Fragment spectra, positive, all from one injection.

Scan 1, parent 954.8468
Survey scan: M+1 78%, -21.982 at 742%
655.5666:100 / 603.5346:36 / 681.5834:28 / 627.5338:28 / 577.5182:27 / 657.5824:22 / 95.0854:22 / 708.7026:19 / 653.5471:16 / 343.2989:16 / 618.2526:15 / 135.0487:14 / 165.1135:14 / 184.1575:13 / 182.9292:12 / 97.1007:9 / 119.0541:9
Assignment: C61H112NO6+; most likely C61H108O6 as [M+NH4]+. No structure assigned. Likely class: Glycerolipids. It comes off at 13.0 min. Collision energy 35.
Peak formulas, by exact mass: 95.0854 C7H11+ | 97.1007 C7H13+ | 343.2989 C24H39O+ | 577.5182 C37H69O4+ | 603.5346 C39H71O4+ | 627.5338 C41H71O4+ | 653.5471 C43H73O4+ | 655.5666 C43H75O4+ | 657.5824 C43H77O4+ | 681.5834 C45H77O4+ | 708.7026 C49H90NO+

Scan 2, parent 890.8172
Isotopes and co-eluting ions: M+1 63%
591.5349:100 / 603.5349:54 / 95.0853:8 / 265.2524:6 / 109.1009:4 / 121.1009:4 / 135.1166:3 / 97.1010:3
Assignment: Lipid: TG 53:2 (C56H104O6, [M+NH4]+). It comes off at 13.0 min. Collision energy 35.
Peak formulas, by exact mass: 95.0853 C7H11+ | 109.1009 C8H13+ | 121.1009 C9H13+ | 265.2524 C18H33O+ | 591.5349 C38H71O4+ | 603.5349 C39H71O4+

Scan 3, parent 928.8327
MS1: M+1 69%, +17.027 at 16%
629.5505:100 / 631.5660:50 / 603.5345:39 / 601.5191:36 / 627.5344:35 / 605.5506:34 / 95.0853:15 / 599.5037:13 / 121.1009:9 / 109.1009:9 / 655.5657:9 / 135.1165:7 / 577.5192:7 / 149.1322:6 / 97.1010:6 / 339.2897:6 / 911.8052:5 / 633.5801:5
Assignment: Lipid: TG 56:4 (C59H106O6, [M+NH4]+). It comes off at 13.0 min. Collision energy 35.
Peak formulas, by exact mass: 95.0853 C7H11+ | 97.1010 C7H13+ | 109.1009 C8H13+ | 121.1009 C9H13+ | 135.1165 C10H15+ | 149.1322 C11H17+ | 339.2897 C21H39O3+ | 577.5192 C37H69O4+ | 599.5037 C39H67O4+ | 601.5191 C39H69O4+ | 603.5345 C39H71O4+ | 605.5506 C39H73O4+ | 627.5344 C41H71O4+ | 629.5505 C41H73O4+ | 631.5660 C41H75O4+ | 633.5801 C41H77O4+ | 655.5657 C43H75O4+ | 911.8052 C59H107O6+ loss of NH3

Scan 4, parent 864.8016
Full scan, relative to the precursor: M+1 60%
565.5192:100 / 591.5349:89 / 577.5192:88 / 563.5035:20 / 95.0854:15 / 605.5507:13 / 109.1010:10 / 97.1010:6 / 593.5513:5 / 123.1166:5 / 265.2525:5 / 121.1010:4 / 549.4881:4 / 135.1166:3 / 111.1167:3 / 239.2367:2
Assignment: Level 3: TG 51:1 | C54H102O6 | [M+NH4]+. It comes off at 13.0 min. Collision energy 35.
Peak formulas, by exact mass: 95.0854 C7H11+ | 97.1010 C7H13+ | 109.1010 C8H13+ | 123.1166 C9H15+ | 265.2525 C18H33O+ | 563.5035 C36H67O4+ | 565.5192 C36H69O4+ | 577.5192 C37H69O4+ | 591.5349 C38H71O4+ | 593.5513 C38H73O4+ | 605.5507 C39H73O4+

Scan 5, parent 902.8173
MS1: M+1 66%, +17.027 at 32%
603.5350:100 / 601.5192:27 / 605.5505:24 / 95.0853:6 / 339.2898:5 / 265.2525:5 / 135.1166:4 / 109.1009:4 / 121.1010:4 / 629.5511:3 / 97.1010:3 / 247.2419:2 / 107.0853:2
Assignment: Lipid: TG 54:3 (C57H104O6, [M+NH4]+). It comes off at 13.1 min. Collision energy 35.
Peak formulas, by exact mass: 95.0853 C7H11+ | 265.2525 C18H33O+ | 339.2898 C21H39O3+ | 601.5192 C39H69O4+ | 603.5350 C39H71O4+ | 605.5505 C39H73O4+

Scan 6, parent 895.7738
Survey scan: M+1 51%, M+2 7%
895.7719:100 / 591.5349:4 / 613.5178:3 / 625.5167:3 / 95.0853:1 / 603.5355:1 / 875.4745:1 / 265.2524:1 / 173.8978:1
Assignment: C56H104NaO6+; most likely C56H104O6 as [M+Na]+. No structure assigned. Likely class: Glycerolipids. It comes off at 13.1 min. Collision energy 35.
Peak formulas, by exact mass: 95.0853 C7H11+ | 265.2524 C18H33O+ | 591.5349 C38H71O4+ | 603.5355 C39H71O4+ | 625.5167 C39H70NaO4+ | 895.7719 precursor

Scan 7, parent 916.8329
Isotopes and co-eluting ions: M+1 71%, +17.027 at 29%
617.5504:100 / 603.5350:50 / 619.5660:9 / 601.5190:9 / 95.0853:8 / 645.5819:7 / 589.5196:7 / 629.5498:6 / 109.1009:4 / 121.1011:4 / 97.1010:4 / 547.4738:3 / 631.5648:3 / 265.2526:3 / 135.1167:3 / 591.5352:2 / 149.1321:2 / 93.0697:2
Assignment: Level 3: TG 55:3 | C58H106O6 | [M+NH4]+. It comes off at 13.1 min. Collision energy 35.
Peak formulas, by exact mass: 95.0853 C7H11+ | 109.1009 C8H13+ | 589.5196 C38H69O4+ | 601.5190 C39H69O4+ | 603.5350 C39H71O4+ | 617.5504 C40H73O4+ | 619.5660 C40H75O4+ | 629.5498 C41H73O4+ | 645.5819 C42H77O4+

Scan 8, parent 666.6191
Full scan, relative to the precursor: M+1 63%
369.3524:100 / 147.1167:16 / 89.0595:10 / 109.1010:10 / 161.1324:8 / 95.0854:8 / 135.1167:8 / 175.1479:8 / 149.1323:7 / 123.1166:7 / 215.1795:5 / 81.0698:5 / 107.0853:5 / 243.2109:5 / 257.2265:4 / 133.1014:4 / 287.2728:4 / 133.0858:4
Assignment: Level 3: CE 18:2 | C45H76O2 | [M+NH4]+. The chain is known only by its carbons and double bonds. It comes off at 13.1 min. Collision energy 35.
Peak formulas, by exact mass: 81.0698 C6H9+ | 95.0854 C7H11+ | 107.0853 C8H11+ | 109.1010 C8H13+ | 123.1166 C9H15+ | 135.1167 C10H15+ | 147.1167 C11H15+ | 149.1323 C11H17+ | 161.1324 C12H17+ | 175.1479 C13H19+ | 215.1795 C16H23+ | 243.2109 C18H27+ | 257.2265 C19H29+ | 287.2728 C21H35+ | 369.3524 C27H45+

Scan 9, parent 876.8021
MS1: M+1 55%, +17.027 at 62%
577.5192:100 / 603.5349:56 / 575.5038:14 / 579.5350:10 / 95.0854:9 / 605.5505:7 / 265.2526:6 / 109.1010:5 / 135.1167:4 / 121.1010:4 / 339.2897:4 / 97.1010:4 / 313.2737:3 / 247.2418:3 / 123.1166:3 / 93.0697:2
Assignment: triacylglycerol; TG 52:2; C55H102O6; [M+NH4]+. It comes off at 13.1 min. Collision energy 35.
Peak formulas, by exact mass: 95.0854 C7H11+ | 109.1010 C8H13+ | 121.1010 C9H13+ | 135.1167 C10H15+ | 265.2526 C18H33O+ | 575.5038 C37H67O4+ | 577.5192 C37H69O4+ | 579.5350 C37H71O4+ | 603.5349 C39H71O4+ | 605.5505 C39H73O4+

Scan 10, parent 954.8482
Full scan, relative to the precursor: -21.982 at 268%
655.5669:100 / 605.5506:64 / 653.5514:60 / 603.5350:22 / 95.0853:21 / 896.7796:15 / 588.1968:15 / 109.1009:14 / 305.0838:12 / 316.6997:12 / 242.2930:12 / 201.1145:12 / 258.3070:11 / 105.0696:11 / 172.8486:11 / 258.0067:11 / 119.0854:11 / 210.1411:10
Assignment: C61H112NO6+; most likely C61H108O6 as [M+NH4]+. No structure assigned. Likely class: Glycerolipids. It comes off at 13.1 min. Collision energy 35.
Peak formulas, by exact mass: 95.0853 C7H11+ | 105.0696 C8H9+ | 109.1009 C8H13+ | 119.0854 C9H11+ | 201.1145 C13H15NO+• | 603.5350 C39H71O4+ | 605.5506 C39H73O4+ | 653.5514 C43H73O4+ | 655.5669 C43H75O4+ | 896.7796 C58H104O6+•

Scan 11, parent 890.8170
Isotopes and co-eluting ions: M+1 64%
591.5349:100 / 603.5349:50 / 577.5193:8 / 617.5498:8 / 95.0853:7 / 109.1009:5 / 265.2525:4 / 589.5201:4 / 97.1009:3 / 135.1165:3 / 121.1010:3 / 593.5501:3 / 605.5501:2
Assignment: triacylglycerol; TG 53:2; C56H104O6; [M+NH4]+. It comes off at 13.1 min. Collision energy 35.
Peak formulas, by exact mass: 95.0853 C7H11+ | 109.1009 C8H13+ | 265.2525 C18H33O+ | 577.5193 C37H69O4+ | 591.5349 C38H71O4+ | 603.5349 C39H71O4+ | 617.5498 C40H73O4+

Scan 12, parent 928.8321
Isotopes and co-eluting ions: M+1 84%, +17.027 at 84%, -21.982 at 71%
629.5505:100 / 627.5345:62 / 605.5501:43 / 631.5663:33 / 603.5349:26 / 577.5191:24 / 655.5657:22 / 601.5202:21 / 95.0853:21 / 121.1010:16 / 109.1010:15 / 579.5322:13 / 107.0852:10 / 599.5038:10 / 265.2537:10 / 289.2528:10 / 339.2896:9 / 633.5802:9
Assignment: triacylglycerol; TG 56:4; C59H106O6; [M+NH4]+. Sum composition; the individual chains are not resolved. It comes off at 13.1 min. Collision energy 35.
Peak formulas, by exact mass: 95.0853 C7H11+ | 107.0852 C8H11+ | 109.1010 C8H13+ | 121.1010 C9H13+ | 289.2528 C20H33O+ | 339.2896 C21H39O3+ | 577.5191 C37H69O4+ | 579.5322 C37H71O4+ | 599.5038 C39H67O4+ | 601.5202 C39H69O4+ | 603.5349 C39H71O4+ | 605.5501 C39H73O4+ | 627.5345 C41H71O4+ | 629.5505 C41H73O4+ | 631.5663 C41H75O4+ | 633.5802 C41H77O4+ | 655.5657 C43H75O4+

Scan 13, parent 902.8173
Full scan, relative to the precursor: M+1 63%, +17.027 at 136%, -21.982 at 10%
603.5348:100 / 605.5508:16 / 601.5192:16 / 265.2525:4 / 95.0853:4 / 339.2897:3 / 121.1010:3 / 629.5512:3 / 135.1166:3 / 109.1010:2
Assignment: Level 3: TG 54:3 | C57H104O6 | [M+NH4]+. Only the total of carbons and double bonds is known. It comes off at 13.1 min. Collision energy 35.
Peak formulas, by exact mass: 95.0853 C7H11+ | 265.2525 C18H33O+ | 601.5192 C39H69O4+ | 603.5348 C39H71O4+ | 605.5508 C39H73O4+

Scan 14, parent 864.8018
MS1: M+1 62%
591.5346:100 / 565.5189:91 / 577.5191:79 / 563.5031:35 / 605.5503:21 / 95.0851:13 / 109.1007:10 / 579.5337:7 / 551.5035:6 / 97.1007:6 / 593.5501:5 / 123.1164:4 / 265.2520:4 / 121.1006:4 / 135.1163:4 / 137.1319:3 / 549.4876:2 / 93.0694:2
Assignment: Level 3: TG 51:1 | C54H102O6 | [M+NH4]+. Only the total of carbons and double bonds is known. It comes off at 13.1 min. Collision energy 35.
Peak formulas, by exact mass: 95.0851 C7H11+ | 97.1007 C7H13+ | 109.1007 C8H13+ | 123.1164 C9H15+ | 265.2520 C18H33O+ | 551.5035 C35H67O4+ | 563.5031 C36H67O4+ | 565.5189 C36H69O4+ | 577.5191 C37H69O4+ | 579.5337 C37H71O4+ | 591.5346 C38H71O4+ | 593.5501 C38H73O4+ | 605.5503 C39H73O4+

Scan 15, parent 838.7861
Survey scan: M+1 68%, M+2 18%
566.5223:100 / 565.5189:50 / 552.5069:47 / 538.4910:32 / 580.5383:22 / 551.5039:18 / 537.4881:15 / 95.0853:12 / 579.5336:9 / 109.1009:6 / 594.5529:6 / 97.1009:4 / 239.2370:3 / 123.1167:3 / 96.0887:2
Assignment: Level 3: TG 49:0 | C52H100O6 | [M+NH4]+. Sum composition; the individual chains are not resolved. It comes off at 13.1 min. Collision energy 35.
Peak formulas, by exact mass: 95.0853 C7H11+ | 97.1009 C7H13+ | 109.1009 C8H13+ | 537.4881 C34H65O4+ | 551.5039 C35H67O4+ | 565.5189 C36H69O4+ | 579.5336 C37H71O4+

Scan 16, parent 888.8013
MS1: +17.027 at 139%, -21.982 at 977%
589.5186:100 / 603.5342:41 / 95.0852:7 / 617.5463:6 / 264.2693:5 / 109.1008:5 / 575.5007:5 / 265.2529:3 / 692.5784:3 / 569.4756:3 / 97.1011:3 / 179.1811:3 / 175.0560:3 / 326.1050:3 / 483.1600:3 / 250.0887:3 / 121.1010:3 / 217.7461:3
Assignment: Ion formula probably C56H106NO6+. It comes off at 13.1 min. Collision energy 35.
Peak formulas, by exact mass: 95.0852 C7H11+ | 109.1008 C8H13+ | 264.2693 C18H34N+ | 575.5007 C37H67O4+ | 589.5186 C38H69O4+ | 603.5342 C39H71O4+

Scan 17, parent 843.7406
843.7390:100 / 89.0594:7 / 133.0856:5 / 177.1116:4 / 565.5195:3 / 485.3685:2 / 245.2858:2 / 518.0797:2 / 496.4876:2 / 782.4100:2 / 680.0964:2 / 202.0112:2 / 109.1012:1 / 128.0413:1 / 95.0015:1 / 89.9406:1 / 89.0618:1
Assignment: Ion formula probably C52H100NaO6+. It comes off at 13.1 min. Collision energy 35.
Peak formulas, by exact mass: 109.1012 C8H13+ | 565.5195 C36H69O4+ | 843.7390 precursor

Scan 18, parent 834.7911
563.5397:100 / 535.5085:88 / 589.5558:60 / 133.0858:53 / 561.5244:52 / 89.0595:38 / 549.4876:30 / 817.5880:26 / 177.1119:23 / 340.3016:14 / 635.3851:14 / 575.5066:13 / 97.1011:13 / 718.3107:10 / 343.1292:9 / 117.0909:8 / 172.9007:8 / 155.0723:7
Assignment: Ion formula probably C53H104NO5+. It comes off at 13.1 min. Collision energy 35.
Peak formulas, by exact mass: 97.1011 C7H13+ | 117.0909 C6H13O2+ | 535.5085 C35H67O3+ | 549.4876 C35H65O4+ | 561.5244 C37H69O3+ | 563.5397 C37H71O3+ | 589.5558 C39H73O3+

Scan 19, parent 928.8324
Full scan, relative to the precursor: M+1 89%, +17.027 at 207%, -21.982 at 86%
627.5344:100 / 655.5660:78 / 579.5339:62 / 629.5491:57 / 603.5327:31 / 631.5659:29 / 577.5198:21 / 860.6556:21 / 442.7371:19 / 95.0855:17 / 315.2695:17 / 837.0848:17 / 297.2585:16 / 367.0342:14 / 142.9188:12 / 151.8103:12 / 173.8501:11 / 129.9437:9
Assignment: Lipid: TG 56:4 (C59H106O6, [M+NH4]+). It comes off at 13.1 min. Collision energy 35.
Peak formulas, by exact mass: 95.0855 C7H11+ | 297.2585 C22H33+ | 577.5198 C37H69O4+ | 579.5339 C37H71O4+ | 603.5327 C39H71O4+ | 627.5344 C41H71O4+ | 629.5491 C41H73O4+ | 631.5659 C41H75O4+ | 655.5660 C43H75O4+

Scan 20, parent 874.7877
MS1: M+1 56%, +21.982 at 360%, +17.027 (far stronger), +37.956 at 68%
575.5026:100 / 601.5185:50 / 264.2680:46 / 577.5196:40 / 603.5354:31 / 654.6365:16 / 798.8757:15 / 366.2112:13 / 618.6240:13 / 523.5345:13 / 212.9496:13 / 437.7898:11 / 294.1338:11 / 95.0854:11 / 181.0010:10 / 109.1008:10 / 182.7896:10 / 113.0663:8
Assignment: Ion formula C55H104NO6+; adduct and structure open. Likely class: Glycerolipids. It comes off at 13.2 min. Collision energy 35.
Peak formulas, by exact mass: 95.0854 C7H11+ | 109.1008 C8H13+ | 264.2680 C18H34N+ | 294.1338 C15H20NO5+ | 575.5026 C37H67O4+ | 577.5196 C37H69O4+ | 601.5185 C39H69O4+ | 603.5354 C39H71O4+ | 654.6365 C41H84NO4+

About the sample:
Source: Homo sapiens
Acquired on: Obitrap ID-X Tribrid
Study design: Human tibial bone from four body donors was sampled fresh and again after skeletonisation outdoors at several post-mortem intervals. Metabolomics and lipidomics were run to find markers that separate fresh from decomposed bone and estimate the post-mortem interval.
Time: 834 days post-mortem
Clinical group: deceased body donor
Method: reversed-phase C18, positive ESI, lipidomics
Decomposition stage: Skeletonised
Material: tibial bone
Study: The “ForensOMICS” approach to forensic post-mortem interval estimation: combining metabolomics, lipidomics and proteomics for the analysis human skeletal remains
